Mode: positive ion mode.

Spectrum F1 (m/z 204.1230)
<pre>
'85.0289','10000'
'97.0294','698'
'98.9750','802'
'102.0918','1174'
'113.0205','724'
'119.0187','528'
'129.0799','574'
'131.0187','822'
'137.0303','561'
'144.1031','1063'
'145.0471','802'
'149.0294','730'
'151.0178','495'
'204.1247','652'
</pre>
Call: The ion is C9H18NO4+. Estimated probability 1.00. RT 0.3 min.
Assigned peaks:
85.0289 C4H5O2+
97.0294 C5H5O2+
102.0918 C5H12NO+
204.1247 precursor

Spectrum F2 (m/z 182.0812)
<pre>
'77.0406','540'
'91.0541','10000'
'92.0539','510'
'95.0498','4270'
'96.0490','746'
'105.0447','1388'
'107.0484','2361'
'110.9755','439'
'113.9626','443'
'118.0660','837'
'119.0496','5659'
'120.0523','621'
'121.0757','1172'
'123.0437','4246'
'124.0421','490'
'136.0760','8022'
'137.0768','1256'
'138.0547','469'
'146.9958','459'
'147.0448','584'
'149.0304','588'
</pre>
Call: [M+H]+ of Tyrosine (C9H11NO3); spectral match. NC(Cc1ccc(O)cc1)C(=O)O. (Organic acids and derivatives / Carboxylic acids and derivatives). RT 0.3 min.
Assigned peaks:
91.0541 C7H7+ benzyl/tropylium
95.0498 C6H7O+ (C3H5NO2 lost)
107.0484 C7H7O+ hydroxybenzyl
118.0660 C8H8N+ (CH2O2 + H2O lost)
119.0496 C8H7O+ (CH5NO2 lost)
123.0437 C7H7O2+ (C2H5NO lost)
136.0760 C8H10NO+ tyrosine immonium
147.0448 C9H7O2+ (H2O + NH3 lost)

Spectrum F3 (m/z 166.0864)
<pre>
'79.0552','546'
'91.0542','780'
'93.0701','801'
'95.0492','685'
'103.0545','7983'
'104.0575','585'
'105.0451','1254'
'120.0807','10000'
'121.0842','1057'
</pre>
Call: [M+H]+ of Phenylalanine (C9H11NO2); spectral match. NC(Cc1ccccc1)C(=O)O. (Organic acids and derivatives / Carboxylic acids and derivatives). RT 0.5 min.
Assigned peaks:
79.0552 C6H7+ (C3H5NO2 lost)
91.0542 C7H7+ benzyl/tropylium
93.0701 C7H9+ (C2H3NO2 lost)
95.0492 C6H7O+ (C3H5NO lost)
103.0545 C8H7+ (CH5NO2 lost)
120.0807 C8H10N+ phenylalanine immonium

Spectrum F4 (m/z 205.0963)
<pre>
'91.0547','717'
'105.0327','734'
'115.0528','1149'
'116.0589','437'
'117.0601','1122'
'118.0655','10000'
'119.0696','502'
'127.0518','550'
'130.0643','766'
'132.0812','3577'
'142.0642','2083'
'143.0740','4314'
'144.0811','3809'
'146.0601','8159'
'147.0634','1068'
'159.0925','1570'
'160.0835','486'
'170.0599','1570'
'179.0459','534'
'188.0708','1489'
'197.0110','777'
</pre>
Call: Neutral formula C11H12N2O2 ([M+H]+); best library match Tryptophan, SMILES NC(Cc1c[nH]c2ccccc12)C(=O)O. Class: Indoles and derivatives. RT 0.9 min.
Assigned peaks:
91.0547 C7H7+
118.0655 C8H8N+ (C3H5NO2 lost)
130.0643 C9H8N+ indolylmethyl (quinolinium)
132.0812 C9H10N+ (C2H3NO2 lost)
143.0740 C10H9N+•
144.0811 C10H10N+ (CH3NO2 lost)
146.0601 C9H8NO+ (C2H5NO lost)
159.0925 C10H11N2+ tryptophan immonium
170.0599 C11H8NO+ (H2O + NH3 lost)
188.0708 C11H10NO2+ (NH3 lost)

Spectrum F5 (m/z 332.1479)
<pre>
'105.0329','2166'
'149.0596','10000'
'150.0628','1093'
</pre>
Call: [M+NH4]+ of C18H18O5: Diethylene glycol dibenzoate, O=C(OCCOCCOC(=O)c1ccccc1)c1ccccc1. Likely class: Benzene and substituted derivatives. Estimated probability 0.97. RT 2.3 min.
Candidates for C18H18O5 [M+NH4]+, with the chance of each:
0.97 Diethylene glycol dibenzoate, O=C(OCCOCCOC(=O)c1ccccc1)c1ccccc1
0.03 not listed
Assigned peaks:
105.0329 C7H5O+ benzoyl
149.0596 C9H9O2+

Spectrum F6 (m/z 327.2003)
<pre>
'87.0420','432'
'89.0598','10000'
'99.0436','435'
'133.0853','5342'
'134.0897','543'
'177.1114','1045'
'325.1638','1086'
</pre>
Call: [M+H]+ of C14H30O8: heptaethylene glycol, OCCOCCOCCOCCOCCOCCOCCO. Likely class: Organooxygen compounds. Estimated probability 0.99. RT 2.6 min.
Candidates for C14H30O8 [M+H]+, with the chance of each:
0.99 heptaethylene glycol, OCCOCCOCCOCCOCCOCCOCCO
0.01 not listed
Assigned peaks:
89.0598 C4H9O2+
99.0436 C5H7O2+
133.0853 C6H13O3+
177.1114 C8H17O4+

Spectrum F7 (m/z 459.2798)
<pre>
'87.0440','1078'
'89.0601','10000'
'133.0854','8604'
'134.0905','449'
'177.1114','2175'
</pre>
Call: Tentative: decaethylene glycol (C20H42O11, [M+H]+), OCCOCCOCCOCCOCCOCCOCCOCCOCCOCCO, or a close isomer. (Organic oxygen compounds / Organooxygen compounds). RT 3.1 min.
Assigned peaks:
87.0440 C4H7O2+
89.0601 C4H9O2+
133.0854 C6H13O3+
177.1114 C8H17O4+

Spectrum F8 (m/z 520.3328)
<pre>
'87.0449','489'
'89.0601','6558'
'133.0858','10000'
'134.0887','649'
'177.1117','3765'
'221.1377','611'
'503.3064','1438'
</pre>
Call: Neutral formula C22H46O12 ([M+NH4]+); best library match undecaethylene glycol, SMILES OCCOCCOCCOCCOCCOCCOCCOCCOCCOCCOCCO. RT 3.2 min.
Assigned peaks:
87.0449 C4H7O2+
89.0601 C4H9O2+
133.0858 C6H13O3+
177.1117 C8H17O4+
221.1377 C10H21O5+
503.3064 C22H47O12+ (NH3 lost)

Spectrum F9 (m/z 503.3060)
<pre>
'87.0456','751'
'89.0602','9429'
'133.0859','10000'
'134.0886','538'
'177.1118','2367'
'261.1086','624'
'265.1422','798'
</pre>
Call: undecaethylene glycol, C22H46O12, [M+H]+, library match (level 2). SMILES C(COCCOCCOCCOCCOCCOCCOCCOCCO)OCCOCCO. RT 3.2 min.
Assigned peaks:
89.0602 C4H9O2+
133.0859 C6H13O3+
177.1118 C8H17O4+

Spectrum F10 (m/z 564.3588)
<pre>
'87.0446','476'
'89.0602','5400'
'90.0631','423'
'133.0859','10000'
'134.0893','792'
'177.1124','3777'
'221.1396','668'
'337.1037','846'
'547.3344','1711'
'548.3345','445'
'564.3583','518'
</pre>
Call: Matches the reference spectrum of dodecaethylene glycol. Formula C24H50O13, ion [M+NH4]+, structure OCCOCCOCCOCCOCCOCCOCCOCCOCCOCCOCCOCCO. RT 3.3 min.
Assigned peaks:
87.0446 C4H7O2+
89.0602 C4H9O2+
133.0859 C6H13O3+
177.1124 C8H17O4+
221.1396 C10H21O5+
547.3344 C24H51O13+ (NH3 lost)
564.3583 precursor

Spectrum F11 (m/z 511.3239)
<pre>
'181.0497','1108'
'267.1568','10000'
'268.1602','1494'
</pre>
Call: The ion is C26H48NaO8+. Estimated probability 0.98. RT 3.4 min.
Assigned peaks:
181.0497 C9H9O4+
267.1568 C13H24NaO4+

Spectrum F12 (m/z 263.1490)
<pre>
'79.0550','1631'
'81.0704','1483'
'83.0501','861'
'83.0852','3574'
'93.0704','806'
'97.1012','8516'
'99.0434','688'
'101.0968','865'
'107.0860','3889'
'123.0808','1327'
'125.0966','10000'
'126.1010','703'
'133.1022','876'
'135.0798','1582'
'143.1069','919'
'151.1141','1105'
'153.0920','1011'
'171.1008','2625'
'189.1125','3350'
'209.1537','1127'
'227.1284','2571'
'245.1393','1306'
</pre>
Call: C12H22O6, [M+H]+: MG 9:1;O2 or an isomer (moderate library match). Compound class: monoacylglycerol. RT 3.4 min.
Assigned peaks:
79.0550 C6H7+
81.0704 C6H9+
83.0501 C5H7O+
83.0852 C6H11+
93.0704 C7H9+
97.1012 C7H13+
107.0860 C8H11+
125.0966 C8H13O+
135.0798 C9H11O+
143.1069 C8H15O2+
153.0920 C9H13O2+
171.1008 C9H15O3+ (C3H8O3 lost)
189.1125 C9H17O4+ (C3H6O2 lost)
227.1284 C12H19O4+ (2 H2O lost)
245.1393 C12H21O5+ (H2O lost)

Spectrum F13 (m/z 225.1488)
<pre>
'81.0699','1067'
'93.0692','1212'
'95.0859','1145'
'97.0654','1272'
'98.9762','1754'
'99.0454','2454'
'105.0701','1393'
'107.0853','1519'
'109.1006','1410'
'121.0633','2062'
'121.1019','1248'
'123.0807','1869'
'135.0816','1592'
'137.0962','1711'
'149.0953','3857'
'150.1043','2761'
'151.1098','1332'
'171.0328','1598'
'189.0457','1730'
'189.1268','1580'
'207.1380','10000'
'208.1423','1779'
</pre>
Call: C13H21O3+; most likely C13H20O3 as [M+H]+. No structure assigned. Estimated probability 0.97. RT 3.6 min.
Assigned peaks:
81.0699 C6H9+
93.0692 C7H9+
95.0859 C7H11+
97.0654 C6H9O+
105.0701 C8H9+
107.0853 C8H11+
109.1006 C8H13+
121.1019 C9H13+
123.0807 C8H11O+
137.0962 C9H13O+ (C4H8O2 lost)
149.0953 C10H13O+ (C3H8O2 lost)
150.1043 C10H14O+•
189.1268 C13H17O+ (2 H2O lost)
207.1380 C13H19O2+ (H2O lost)

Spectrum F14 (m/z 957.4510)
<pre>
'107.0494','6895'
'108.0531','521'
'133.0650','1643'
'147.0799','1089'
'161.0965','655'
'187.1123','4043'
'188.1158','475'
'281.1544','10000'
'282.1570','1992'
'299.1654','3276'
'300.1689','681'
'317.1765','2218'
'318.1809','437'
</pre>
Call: The ion is C50H69O18+. Estimated probability 0.93. RT 3.6 min.
Candidates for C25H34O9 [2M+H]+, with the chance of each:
0.30 OCC1OC(OC(CCc2ccc(O)cc2)CC(O)CCc2ccc(O)cc2)C(O)C(O)C1O
0.70 not listed
Assigned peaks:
107.0494 C7H7O+
133.0650 C9H9O+
147.0799 C10H11O+
161.0965 C11H13O+
187.1123 C13H15O+
281.1544 C19H21O2+
299.1654 C19H23O3+
317.1765 C19H25O4+

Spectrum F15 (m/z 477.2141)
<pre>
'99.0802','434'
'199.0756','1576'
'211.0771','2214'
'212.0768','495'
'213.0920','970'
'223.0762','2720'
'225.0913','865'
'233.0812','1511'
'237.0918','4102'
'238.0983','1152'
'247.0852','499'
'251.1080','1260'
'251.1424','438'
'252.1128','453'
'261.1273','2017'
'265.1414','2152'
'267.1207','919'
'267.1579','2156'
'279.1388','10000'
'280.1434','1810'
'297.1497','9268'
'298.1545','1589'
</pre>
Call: C25H33O9+; most likely C25H32O9 as [M+H]+. No structure assigned. Estimated probability 0.97. RT 3.8 min.
Assigned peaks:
99.0802 C6H11O+
199.0756 C13H11O2+
213.0920 C14H13O2+
223.0762 C15H11O2+
225.0913 C15H13O2+
233.0812 C13H13O4+
237.0918 C16H13O2+
238.0983 C16H14O2+•
251.1080 C17H15O2+
251.1424 C18H19O+
261.1273 C19H17O+
279.1388 C19H19O2+
297.1497 C19H21O3+

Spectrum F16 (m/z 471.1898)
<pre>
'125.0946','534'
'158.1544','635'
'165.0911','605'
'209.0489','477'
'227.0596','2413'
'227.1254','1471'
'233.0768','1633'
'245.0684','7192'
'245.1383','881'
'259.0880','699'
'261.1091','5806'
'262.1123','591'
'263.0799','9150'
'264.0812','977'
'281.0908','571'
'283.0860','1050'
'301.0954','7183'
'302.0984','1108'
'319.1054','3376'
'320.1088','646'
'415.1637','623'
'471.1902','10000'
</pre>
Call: Ion C21H24FN8O4+; neutral C21H23FN8O4, RDBE 14; structure open. RT 4.9 min.
Assigned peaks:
165.0911 C10H13O2+
261.1091 C11H13N6O2+
301.0954 C12H10FN8O+
471.1902 precursor

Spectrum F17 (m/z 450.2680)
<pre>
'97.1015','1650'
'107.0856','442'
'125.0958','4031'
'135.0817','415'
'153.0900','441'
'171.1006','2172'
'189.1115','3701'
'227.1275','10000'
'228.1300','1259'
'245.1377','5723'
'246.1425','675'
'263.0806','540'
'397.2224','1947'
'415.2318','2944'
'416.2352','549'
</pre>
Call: Ion formula probably C21H40NO9+. RT 4.9 min.
Assigned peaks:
97.1015 C7H13+
107.0856 C8H11+
125.0958 C8H13O+
189.1115 C9H17O4+
227.1275 C12H19O4+
245.1377 C12H21O5+
397.2224 C21H33O7+ (2 H2O + NH3 lost)
415.2318 C21H35O8+ (H2O + NH3 lost)

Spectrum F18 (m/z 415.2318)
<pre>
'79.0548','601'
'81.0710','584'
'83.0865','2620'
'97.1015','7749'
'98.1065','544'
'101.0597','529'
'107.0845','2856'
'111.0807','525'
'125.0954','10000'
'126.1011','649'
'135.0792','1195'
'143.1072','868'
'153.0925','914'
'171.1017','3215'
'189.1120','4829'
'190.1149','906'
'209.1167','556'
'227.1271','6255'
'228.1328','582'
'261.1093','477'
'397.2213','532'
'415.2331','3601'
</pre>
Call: The ion is C21H35O8+. Estimated probability 0.94. RT 4.9 min.
Assigned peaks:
79.0548 C6H7+
83.0865 C6H11+
97.1015 C7H13+
101.0597 C5H9O2+
111.0807 C7H11O+
125.0954 C8H13O+
143.1072 C8H15O2+
171.1017 C9H15O3+
189.1120 C9H17O4+
209.1167 C12H17O3+
227.1271 C12H19O4+
397.2213 C21H33O7+ (H2O lost)
415.2331 precursor

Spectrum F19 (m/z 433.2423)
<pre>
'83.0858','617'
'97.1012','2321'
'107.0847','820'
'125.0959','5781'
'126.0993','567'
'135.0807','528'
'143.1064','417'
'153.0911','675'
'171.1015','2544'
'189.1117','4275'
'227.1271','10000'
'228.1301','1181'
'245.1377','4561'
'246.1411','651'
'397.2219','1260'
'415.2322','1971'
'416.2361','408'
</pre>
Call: Ion formula probably C21H37O9+. RT 4.9 min.
Assigned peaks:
83.0858 C6H11+
97.1012 C7H13+
107.0847 C8H11+
125.0959 C8H13O+
135.0807 C9H11O+
143.1064 C8H15O2+
153.0911 C9H13O2+
171.1015 C9H15O3+
189.1117 C9H17O4+
227.1271 C12H19O4+
245.1377 C12H21O5+
397.2219 C21H33O7+ (2 H2O lost)
415.2322 C21H35O8+ (H2O lost)

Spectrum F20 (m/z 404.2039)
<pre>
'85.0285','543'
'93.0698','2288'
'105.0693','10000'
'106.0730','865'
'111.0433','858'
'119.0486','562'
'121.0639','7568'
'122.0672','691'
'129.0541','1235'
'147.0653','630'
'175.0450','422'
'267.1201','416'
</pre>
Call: C22H30NO6+; most likely C22H26O6 as [M+NH4]+. No structure assigned. Estimated probability 0.97. RT 5.3 min.
Candidates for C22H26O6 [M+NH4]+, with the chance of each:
0.46 Cc1ccc(C2OC3COC(c4ccc(C)cc4)OC3C(C(O)CO)O2)cc1
0.08 Cc1ccc(C2OCC(C(O)C(O)C3COC(c4ccc(C)cc4)O3)O2)cc1
0.05 Cc1ccccc1C1OC2COC(c3ccccc3C)OC2C(C(O)CO)O1
0.05 Cc1ccc(C2OCC(C3OC(c4ccc(C)cc4)OC3C(O)CO)O2)cc1
0.36 not listed
Assigned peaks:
85.0285 C4H5O2+
93.0698 C7H9+
105.0693 C8H9+
111.0433 C6H7O2+
119.0486 C8H7O+
121.0639 C8H9O+
129.0541 C6H9O3+
147.0653 C6H11O4+

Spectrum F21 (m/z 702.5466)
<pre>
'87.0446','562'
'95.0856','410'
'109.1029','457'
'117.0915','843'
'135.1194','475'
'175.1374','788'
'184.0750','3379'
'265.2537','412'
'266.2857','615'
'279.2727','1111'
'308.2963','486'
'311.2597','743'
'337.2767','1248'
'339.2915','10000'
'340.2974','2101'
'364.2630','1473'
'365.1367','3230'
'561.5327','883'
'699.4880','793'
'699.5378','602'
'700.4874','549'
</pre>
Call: The ion is C39H77NO7P+. Likely class: Glycerophospholipids. Estimated probability 1.00. RT 9.7 min.
Assigned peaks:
87.0446 C4H7O2+
95.0856 C7H11+
117.0915 C6H13O2+
184.0750 C12H10NO+
265.2537 C18H33O+
266.2857 C18H36N+
308.2963 C20H38NO+
311.2597 C19H35O3+
337.2767 C24H35N+•
339.2915 C24H37N+•

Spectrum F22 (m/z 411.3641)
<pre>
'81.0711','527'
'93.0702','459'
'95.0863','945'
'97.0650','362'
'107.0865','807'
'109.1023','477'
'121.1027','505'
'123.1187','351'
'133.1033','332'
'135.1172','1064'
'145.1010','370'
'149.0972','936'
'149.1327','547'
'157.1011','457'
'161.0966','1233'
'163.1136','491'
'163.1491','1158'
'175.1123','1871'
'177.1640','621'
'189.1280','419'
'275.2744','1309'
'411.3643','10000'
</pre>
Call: The ion is C29H47O+. Likely class: Steroids and steroid derivatives. Estimated probability 0.99. RT 10.6 min.
Candidates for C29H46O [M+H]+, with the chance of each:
0.28 Stigmasta-4,6-dien-3-one, CCC(CCC(C)C1CCC2C3C=CC4=CC(=O)CCC4(C)C3CCC12C)C(C)C
0.08 Stigmasta-3,5-dien-7-one, CCC(CCC(C)C1CCC2C3C(=O)C=C4C=CCCC4(C)C3CCC12C)C(C)C
0.03 2,4-Methylene cholesterol, C=C1CC2(C)C(=CCC3C2CCC2(C)C(C(C)CCCC(C)C)CCC32)C(=C)C1O
0.61 not listed
Assigned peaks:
93.0702 C7H9+
95.0863 C7H11+
97.0650 C6H9O+
107.0865 C8H11+
135.1172 C10H15+
145.1010 C11H13+
149.1327 C11H17+
157.1011 C12H13+
161.0966 C11H13O+
163.1491 C12H19+
175.1123 C12H15O+
177.1640 C13H21+
189.1280 C13H17O+
275.2744 C20H35+
411.3643 precursor

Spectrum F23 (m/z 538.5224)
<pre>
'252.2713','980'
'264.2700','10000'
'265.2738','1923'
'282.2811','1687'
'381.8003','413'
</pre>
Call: Level 3: Cer 18:1;O2/16:0 | C34H67NO3 | [M+H]+. RT 10.9 min.
Assigned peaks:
264.2700 C18H34N+

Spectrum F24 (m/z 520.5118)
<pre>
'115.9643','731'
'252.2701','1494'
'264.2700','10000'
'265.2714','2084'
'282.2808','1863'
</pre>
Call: [M+H-H2O]+ of Cer 18:1;O2/16:0, C34H67NO3 (rule-based lipid annotation). RT 10.9 min.
Assigned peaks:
264.2700 C18H34N+
282.2808 C18H36NO+

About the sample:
Sample origin: Homo sapiens
MS platform: maXis
Preparation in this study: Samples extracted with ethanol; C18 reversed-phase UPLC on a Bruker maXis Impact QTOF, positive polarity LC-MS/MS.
Clinical group: healthy late preterm infant
Material: oral cavity swab
Method: C18 RP-UPLC maXis Impact positive mode
